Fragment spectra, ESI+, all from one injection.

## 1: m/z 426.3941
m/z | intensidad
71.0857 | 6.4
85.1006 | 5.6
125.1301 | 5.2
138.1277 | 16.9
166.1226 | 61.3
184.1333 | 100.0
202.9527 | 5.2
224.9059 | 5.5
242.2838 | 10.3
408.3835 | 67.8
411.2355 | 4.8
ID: C26H52NO3+; most likely C26H51NO3 as [M+H]+. No structure assigned. Likely class: Fatty Acyls. (p = 0.92).
Peak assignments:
- m/z 408.3835 C26H50NO2+ loss of H2O
- m/z 242.2838 C16H36N+
- m/z 184.1333 C10H18NO2+
- m/z 166.1226 C10H16NO+
- m/z 138.1277 C9H16N+
- m/z 85.1006 C6H13+
- m/z 71.0857 C5H11+
Candidates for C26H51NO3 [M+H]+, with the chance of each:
- CCCCCCCCCCCCCCCCNC(=O)CCCCCCCCC(=O)O (in silico): 0.20
- none of these: 0.80

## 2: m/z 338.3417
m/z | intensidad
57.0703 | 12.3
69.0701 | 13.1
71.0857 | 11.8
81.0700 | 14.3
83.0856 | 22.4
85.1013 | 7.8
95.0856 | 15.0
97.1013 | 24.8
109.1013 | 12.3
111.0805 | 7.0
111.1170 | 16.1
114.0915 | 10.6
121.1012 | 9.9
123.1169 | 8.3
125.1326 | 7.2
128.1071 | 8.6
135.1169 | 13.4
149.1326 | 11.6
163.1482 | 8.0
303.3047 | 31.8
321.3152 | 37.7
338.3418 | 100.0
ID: [M+H]+ of FA 22:1 amide, C22H43NO; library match, given at the level the spectrum supports. Compound class: fatty acid amide.
Peak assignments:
- m/z 338.3418 precursor
- m/z 321.3152 C22H41O+ loss of NH3
- m/z 303.3047 C22H39+ loss of H2O + NH3
- m/z 163.1482 C12H19+
- m/z 149.1326 C11H17+
- m/z 135.1169 C10H15+
- m/z 128.1071 C7H14NO+
- m/z 125.1326 C9H17+
- m/z 123.1169 C9H15+
- m/z 121.1012 C9H13+
- m/z 114.0915 C6H12NO+
- m/z 111.1170 C8H15+
- m/z 111.0805 C7H11O+
- m/z 109.1013 C8H13+
- m/z 97.1013 C7H13+
- m/z 95.0856 C7H11+
- m/z 85.1013 C6H13+
- m/z 83.0856 C6H11+
- m/z 81.0700 C6H9+
- m/z 71.0857 C5H11+
- m/z 69.0701 C5H9+
- m/z 57.0703 C4H9+

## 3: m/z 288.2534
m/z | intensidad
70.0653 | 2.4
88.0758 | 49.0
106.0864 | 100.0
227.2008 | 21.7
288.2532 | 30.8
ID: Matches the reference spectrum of Lauryl diethanolamide. Formula C16H33NO3, ion [M+H]+, structure C(O)CN(CCO)C(=O)CCCCCCCCCCC. Branching and double-bond position are not determined by this spectrum. Class: Lipids and lipid-like molecules > Fatty Acyls. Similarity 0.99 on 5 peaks.
Peak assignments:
- m/z 288.2532 precursor
- m/z 227.2008 C14H27O2+ loss of C2H7NO
- m/z 106.0864 C4H12NO2+
- m/z 88.0758 C4H10NO+
- m/z 70.0653 C4H8N+

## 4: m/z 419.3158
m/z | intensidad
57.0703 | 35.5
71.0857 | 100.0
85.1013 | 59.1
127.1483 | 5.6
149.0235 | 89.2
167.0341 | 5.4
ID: Level 4: C26H43O4+.
Peak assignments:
- m/z 167.0341 C8H7O4+
- m/z 149.0235 C8H5O3+
- m/z 127.1483 C9H19+
- m/z 85.1013 C6H13+
- m/z 71.0857 C5H11+
- m/z 57.0703 C4H9+

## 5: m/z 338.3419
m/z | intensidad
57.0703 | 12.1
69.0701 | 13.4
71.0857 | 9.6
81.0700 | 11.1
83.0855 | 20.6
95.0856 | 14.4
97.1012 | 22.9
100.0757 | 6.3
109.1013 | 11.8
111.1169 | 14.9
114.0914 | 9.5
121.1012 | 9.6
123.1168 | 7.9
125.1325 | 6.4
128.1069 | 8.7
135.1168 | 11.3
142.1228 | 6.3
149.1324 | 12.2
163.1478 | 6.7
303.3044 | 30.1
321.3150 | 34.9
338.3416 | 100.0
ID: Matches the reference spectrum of FA 22:1 amide: C22H43NO, ion [M+H]+. Class: fatty acid amide.
Peak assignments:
- m/z 338.3416 precursor
- m/z 321.3150 C22H41O+ loss of NH3
- m/z 303.3044 C22H39+ loss of H2O + NH3
- m/z 163.1478 C12H19+
- m/z 149.1324 C11H17+
- m/z 142.1228 C8H16NO+
- m/z 135.1168 C10H15+
- m/z 128.1069 C7H14NO+
- m/z 125.1325 C9H17+
- m/z 123.1168 C9H15+
- m/z 121.1012 C9H13+
- m/z 114.0914 C6H12NO+
- m/z 111.1169 C8H15+
- m/z 109.1013 C8H13+
- m/z 100.0757 C5H10NO+
- m/z 97.1012 C7H13+
- m/z 95.0856 C7H11+
- m/z 83.0855 C6H11+
- m/z 81.0700 C6H9+
- m/z 71.0857 C5H11+
- m/z 69.0701 C5H9+
- m/z 57.0703 C4H9+

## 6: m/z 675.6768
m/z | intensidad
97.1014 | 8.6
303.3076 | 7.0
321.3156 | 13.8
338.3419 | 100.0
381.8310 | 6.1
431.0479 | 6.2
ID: The ion is C44H87N2O2+. Likely class: Fatty Acyls. (p = 0.98).
Peak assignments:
- m/z 338.3419 C22H44NO+
- m/z 321.3156 C22H41O+
- m/z 97.1014 C7H13+

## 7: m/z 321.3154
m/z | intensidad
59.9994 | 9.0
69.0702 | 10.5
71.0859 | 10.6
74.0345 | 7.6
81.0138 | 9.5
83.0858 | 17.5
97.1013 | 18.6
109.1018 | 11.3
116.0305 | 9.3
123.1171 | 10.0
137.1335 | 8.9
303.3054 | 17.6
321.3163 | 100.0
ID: The ion is C22H41O+. (p = 0.98).
Peak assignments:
- m/z 321.3163 precursor
- m/z 303.3054 C22H39+ loss of H2O
- m/z 137.1335 C10H17+
- m/z 123.1171 C9H15+
- m/z 109.1018 C8H13+
- m/z 97.1013 C7H13+
- m/z 83.0858 C6H11+
- m/z 71.0859 C5H11+
- m/z 69.0702 C5H9+

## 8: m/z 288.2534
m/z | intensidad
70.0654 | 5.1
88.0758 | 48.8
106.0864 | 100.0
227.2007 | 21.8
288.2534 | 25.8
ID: C16H33NO3, seen as [M+H]+. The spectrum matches Lauryl diethanolamide, C(=O)(CCCCCCCCCCC)N(CCO)CCO (MSI level 2). The spectrum does not place double bonds or branches. Compound class: Lipids and lipid-like molecules / Fatty Acyls. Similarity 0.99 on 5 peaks.
Peak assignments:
- m/z 288.2534 precursor
- m/z 227.2007 C14H27O2+ loss of C2H7NO
- m/z 106.0864 C4H12NO2+
- m/z 88.0758 C4H10NO+
- m/z 70.0654 C4H8N+

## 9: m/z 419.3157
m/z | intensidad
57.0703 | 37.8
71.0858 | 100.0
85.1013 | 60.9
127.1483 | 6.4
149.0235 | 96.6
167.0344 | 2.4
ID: Formula only (level 4): ion C26H43O4+; adduct uncertain.
Peak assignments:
- m/z 149.0235 C8H5O3+
- m/z 127.1483 C9H19+
- m/z 85.1013 C6H13+
- m/z 71.0858 C5H11+
- m/z 57.0703 C4H9+

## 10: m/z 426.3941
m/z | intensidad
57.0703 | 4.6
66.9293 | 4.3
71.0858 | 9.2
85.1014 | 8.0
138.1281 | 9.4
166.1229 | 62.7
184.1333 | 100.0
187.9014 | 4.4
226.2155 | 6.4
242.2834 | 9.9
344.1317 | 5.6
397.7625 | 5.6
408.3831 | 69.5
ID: C26H52NO3+; most likely C26H51NO3 as [M+H]+. No structure assigned. Likely class: Fatty Acyls. (p = 0.92).
Peak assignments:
- m/z 408.3831 C26H50NO2+ loss of H2O
- m/z 242.2834 C16H36N+
- m/z 184.1333 C10H18NO2+
- m/z 166.1229 C10H16NO+
- m/z 138.1281 C9H16N+
- m/z 85.1014 C6H13+
- m/z 71.0858 C5H11+
- m/z 57.0703 C4H9+
Candidates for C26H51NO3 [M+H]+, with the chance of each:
- CCCCCCCCCCCCCCCCNC(=O)CCCCCCCCC(=O)O (in silico): 0.20
- none of these: 0.80

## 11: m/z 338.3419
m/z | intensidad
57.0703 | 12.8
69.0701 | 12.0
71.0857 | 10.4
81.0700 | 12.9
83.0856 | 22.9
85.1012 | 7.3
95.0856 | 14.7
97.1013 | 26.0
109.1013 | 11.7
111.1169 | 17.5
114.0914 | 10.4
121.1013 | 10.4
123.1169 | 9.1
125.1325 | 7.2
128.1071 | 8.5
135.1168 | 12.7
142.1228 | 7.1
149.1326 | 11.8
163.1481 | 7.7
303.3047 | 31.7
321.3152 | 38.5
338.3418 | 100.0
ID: FA 22:1 amide, C22H43NO, [M+H]+ (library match). Class: fatty acid amide.
Peak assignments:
- m/z 338.3418 precursor
- m/z 321.3152 C22H41O+ loss of NH3
- m/z 303.3047 C22H39+ loss of H2O + NH3
- m/z 163.1481 C12H19+
- m/z 149.1326 C11H17+
- m/z 142.1228 C8H16NO+
- m/z 135.1168 C10H15+
- m/z 128.1071 C7H14NO+
- m/z 125.1325 C9H17+
- m/z 123.1169 C9H15+
- m/z 121.1013 C9H13+
- m/z 114.0914 C6H12NO+
- m/z 111.1169 C8H15+
- m/z 109.1013 C8H13+
- m/z 97.1013 C7H13+
- m/z 95.0856 C7H11+
- m/z 85.1012 C6H13+
- m/z 83.0856 C6H11+
- m/z 81.0700 C6H9+
- m/z 71.0857 C5H11+
- m/z 69.0701 C5H9+
- m/z 57.0703 C4H9+

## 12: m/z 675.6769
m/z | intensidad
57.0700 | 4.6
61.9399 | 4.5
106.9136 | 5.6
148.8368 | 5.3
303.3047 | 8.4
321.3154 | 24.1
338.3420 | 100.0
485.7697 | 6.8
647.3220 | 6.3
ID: The ion is C44H87N2O2+. (p = 0.98).
Peak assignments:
- m/z 338.3420 C22H44NO+
- m/z 321.3154 C22H41O+
- m/z 303.3047 C22H39+
- m/z 57.0700 C4H9+

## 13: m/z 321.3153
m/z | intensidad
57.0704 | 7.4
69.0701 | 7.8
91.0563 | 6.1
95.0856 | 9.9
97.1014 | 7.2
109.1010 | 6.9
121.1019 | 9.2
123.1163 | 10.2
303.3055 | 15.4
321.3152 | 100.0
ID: The ion is C22H41O+. (p = 0.99).
Peak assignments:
- m/z 321.3152 precursor
- m/z 303.3055 C22H39+ loss of H2O
- m/z 123.1163 C9H15+
- m/z 121.1019 C9H13+
- m/z 109.1010 C8H13+
- m/z 97.1014 C7H13+
- m/z 95.0856 C7H11+
- m/z 69.0701 C5H9+
- m/z 57.0704 C4H9+

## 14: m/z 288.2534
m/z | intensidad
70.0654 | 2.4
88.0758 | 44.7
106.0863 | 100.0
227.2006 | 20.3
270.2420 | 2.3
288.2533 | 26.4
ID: Level 2: Lauryl diethanolamide | C16H33NO3 | [M+H]+ | CCCCCCCCCCCC(=O)N(CCO)CCO Chain isomers are possible. Compound class: Lipids and lipid-like molecules / Fatty Acyls. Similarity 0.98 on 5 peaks.
Peak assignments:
- m/z 288.2533 precursor
- m/z 270.2420 C16H32NO2+ loss of H2O
- m/z 227.2006 C14H27O2+ loss of C2H7NO
- m/z 106.0863 C4H12NO2+
- m/z 88.0758 C4H10NO+
- m/z 70.0654 C4H8N+

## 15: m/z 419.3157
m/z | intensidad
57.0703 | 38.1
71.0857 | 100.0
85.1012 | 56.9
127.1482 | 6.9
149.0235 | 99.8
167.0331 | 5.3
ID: Formula only (level 4): ion C26H43O4+; adduct uncertain.
Peak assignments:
- m/z 167.0331 C8H7O4+
- m/z 149.0235 C8H5O3+
- m/z 127.1482 C9H19+
- m/z 85.1012 C6H13+
- m/z 71.0857 C5H11+
- m/z 57.0703 C4H9+

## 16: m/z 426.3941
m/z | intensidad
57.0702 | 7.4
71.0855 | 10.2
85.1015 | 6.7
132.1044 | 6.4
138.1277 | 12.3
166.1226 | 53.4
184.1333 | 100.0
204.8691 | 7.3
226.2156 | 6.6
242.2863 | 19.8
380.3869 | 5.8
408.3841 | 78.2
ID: C26H52NO3+; most likely C26H51NO3 as [M+H]+. No structure assigned. Likely class: Fatty Acyls. (p = 0.92).
Peak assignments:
- m/z 408.3841 C26H50NO2+ loss of H2O
- m/z 184.1333 C10H18NO2+
- m/z 166.1226 C10H16NO+
- m/z 138.1277 C9H16N+
- m/z 85.1015 C6H13+
- m/z 71.0855 C5H11+
- m/z 57.0702 C4H9+
Candidates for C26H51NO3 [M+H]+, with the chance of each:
- CCCCCCCCCCCCCCCCNC(=O)CCCCCCCCC(=O)O (in silico): 0.20
- none of these: 0.80

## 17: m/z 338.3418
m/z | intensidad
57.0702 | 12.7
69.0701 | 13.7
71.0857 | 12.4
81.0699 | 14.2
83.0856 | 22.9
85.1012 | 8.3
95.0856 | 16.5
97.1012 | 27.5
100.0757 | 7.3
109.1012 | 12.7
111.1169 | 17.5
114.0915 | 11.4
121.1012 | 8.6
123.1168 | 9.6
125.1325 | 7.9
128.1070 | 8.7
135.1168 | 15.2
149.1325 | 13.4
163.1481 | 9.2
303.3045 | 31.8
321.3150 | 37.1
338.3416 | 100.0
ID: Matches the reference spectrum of FA 22:1 amide: C22H43NO, ion [M+H]+. (fatty acid amide).
Peak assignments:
- m/z 338.3416 precursor
- m/z 321.3150 C22H41O+ loss of NH3
- m/z 303.3045 C22H39+ loss of H2O + NH3
- m/z 163.1481 C12H19+
- m/z 149.1325 C11H17+
- m/z 135.1168 C10H15+
- m/z 128.1070 C7H14NO+
- m/z 125.1325 C9H17+
- m/z 123.1168 C9H15+
- m/z 121.1012 C9H13+
- m/z 114.0915 C6H12NO+
- m/z 111.1169 C8H15+
- m/z 109.1012 C8H13+
- m/z 100.0757 C5H10NO+
- m/z 97.1012 C7H13+
- m/z 95.0856 C7H11+
- m/z 85.1012 C6H13+
- m/z 83.0856 C6H11+
- m/z 81.0699 C6H9+
- m/z 71.0857 C5H11+
- m/z 69.0701 C5H9+
- m/z 57.0702 C4H9+

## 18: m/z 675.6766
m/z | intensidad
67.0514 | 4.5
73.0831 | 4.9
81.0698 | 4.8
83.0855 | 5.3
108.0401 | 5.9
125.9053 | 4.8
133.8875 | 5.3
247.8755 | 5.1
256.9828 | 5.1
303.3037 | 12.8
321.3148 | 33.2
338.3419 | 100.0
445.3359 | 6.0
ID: The ion is C44H87N2O2+. (p = 0.98).
Peak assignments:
- m/z 338.3419 C22H44NO+
- m/z 321.3148 C22H41O+
- m/z 303.3037 C22H39+
- m/z 83.0855 C6H11+
- m/z 81.0698 C6H9+

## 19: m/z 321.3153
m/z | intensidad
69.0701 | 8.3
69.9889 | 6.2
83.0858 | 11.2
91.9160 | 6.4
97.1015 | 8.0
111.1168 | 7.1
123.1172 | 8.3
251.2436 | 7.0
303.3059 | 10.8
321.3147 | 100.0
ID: The ion is C22H41O+. (p = 0.99).
Peak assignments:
- m/z 321.3147 precursor
- m/z 303.3059 C22H39+ loss of H2O
- m/z 123.1172 C9H15+
- m/z 111.1168 C8H15+
- m/z 97.1015 C7H13+
- m/z 83.0858 C6H11+
- m/z 69.0701 C5H9+

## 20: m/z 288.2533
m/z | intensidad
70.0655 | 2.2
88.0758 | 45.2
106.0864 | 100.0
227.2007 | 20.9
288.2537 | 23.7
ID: [M+H]+ of C16H33NO3: Lauryl diethanolamide, CCCCCCCCCCCC(=O)N(CCO)CCO, or an isomer much like it. Likely class: Fatty Acyls. (p = 0.99).
Peak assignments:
- m/z 288.2537 precursor
- m/z 227.2007 C14H27O2+ loss of C2H7NO
- m/z 106.0864 C4H12NO2+
- m/z 88.0758 C4H10NO+
Candidates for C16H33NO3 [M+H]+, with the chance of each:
- Lauryl diethanolamide, CCCCCCCCCCCC(=O)N(CCO)CCO: 0.16
- none of these: 0.84

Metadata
Source: Homo sapiens
Instrument: Thermo Q Exactive Orbitrap
Material: LNCaP AI cells
Strain: LNCaP AI
Extract: butanol-methanol (1:1)
Method: positive polarity, reversed-phase C18
This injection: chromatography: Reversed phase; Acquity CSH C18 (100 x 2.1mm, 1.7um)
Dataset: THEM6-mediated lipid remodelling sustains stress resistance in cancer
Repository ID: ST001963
